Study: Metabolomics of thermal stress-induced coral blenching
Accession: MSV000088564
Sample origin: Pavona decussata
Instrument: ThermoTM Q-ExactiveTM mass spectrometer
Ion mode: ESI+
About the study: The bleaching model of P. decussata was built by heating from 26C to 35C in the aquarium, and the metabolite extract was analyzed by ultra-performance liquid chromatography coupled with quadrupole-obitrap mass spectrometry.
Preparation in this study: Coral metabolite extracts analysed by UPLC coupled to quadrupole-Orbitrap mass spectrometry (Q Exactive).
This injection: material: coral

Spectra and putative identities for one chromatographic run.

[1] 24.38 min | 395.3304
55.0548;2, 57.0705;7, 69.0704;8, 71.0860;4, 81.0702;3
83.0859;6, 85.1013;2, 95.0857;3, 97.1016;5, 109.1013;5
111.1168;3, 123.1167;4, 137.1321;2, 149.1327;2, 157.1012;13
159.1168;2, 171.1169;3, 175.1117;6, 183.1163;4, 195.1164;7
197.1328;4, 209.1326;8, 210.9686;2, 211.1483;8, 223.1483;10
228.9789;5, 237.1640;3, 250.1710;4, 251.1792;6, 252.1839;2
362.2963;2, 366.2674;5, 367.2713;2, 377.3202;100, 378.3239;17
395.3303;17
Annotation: The ion is C28H43O+. Confidence 0.99.

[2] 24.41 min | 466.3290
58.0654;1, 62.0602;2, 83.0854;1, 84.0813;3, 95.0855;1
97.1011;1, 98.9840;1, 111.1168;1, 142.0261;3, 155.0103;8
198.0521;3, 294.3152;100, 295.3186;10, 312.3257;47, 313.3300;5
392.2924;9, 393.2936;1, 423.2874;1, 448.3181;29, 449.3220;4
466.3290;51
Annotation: Fragment formulas: 448.3181 C23H47NO5P+, 392.2924 C20H43NO4P+, 312.3257 C20H42NO+, 294.3152 C20H40N+. Likely formula C23H48NO6P ([M+H]+, ion C23H49NO6P+). Confidence 0.97.
Possible structures for C23H48NO6P [M+H]+ (probability): CCCCCCCCC=CCCCCCCCCNCCOP(=O)(O)OCC(O)CO (in silico): 0.09 | none of these: 0.91

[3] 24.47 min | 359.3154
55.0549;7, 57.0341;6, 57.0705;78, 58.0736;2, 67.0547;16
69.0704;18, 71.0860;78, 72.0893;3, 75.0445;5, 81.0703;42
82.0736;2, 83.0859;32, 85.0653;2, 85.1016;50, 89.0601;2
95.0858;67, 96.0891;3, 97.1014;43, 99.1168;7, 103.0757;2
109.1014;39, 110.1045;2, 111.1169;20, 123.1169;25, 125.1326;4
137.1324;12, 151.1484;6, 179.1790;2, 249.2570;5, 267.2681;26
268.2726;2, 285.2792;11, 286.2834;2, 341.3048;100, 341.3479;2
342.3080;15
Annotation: The precursor loses H2O (water) to 341.3048. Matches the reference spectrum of MG 18:0: C21H42O4, ion [M+H]+. Branching and the place of the chain on the backbone are not determined.

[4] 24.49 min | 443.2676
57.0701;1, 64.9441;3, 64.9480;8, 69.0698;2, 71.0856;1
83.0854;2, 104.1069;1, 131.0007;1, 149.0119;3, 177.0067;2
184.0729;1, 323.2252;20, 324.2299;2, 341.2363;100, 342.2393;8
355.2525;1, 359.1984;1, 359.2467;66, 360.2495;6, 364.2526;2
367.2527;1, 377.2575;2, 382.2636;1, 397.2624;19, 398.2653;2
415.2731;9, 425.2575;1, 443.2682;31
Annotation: Not annotated.

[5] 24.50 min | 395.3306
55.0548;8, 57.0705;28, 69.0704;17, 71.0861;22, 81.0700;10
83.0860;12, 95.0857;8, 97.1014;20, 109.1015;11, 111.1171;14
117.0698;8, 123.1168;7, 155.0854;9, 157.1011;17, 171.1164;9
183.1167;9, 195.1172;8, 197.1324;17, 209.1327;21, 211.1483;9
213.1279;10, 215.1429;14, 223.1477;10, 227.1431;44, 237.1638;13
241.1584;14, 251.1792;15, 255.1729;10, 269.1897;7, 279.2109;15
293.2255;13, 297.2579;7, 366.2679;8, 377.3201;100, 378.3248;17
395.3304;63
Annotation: Fragment formulas: 377.3201 C28H41+, 227.1431 C16H19O+, 209.1327 C16H17+, 97.1014 C7H13+, 71.0861 C5H11+, 57.0705 C4H9+. The ion is C28H43O+. Confidence 0.99.
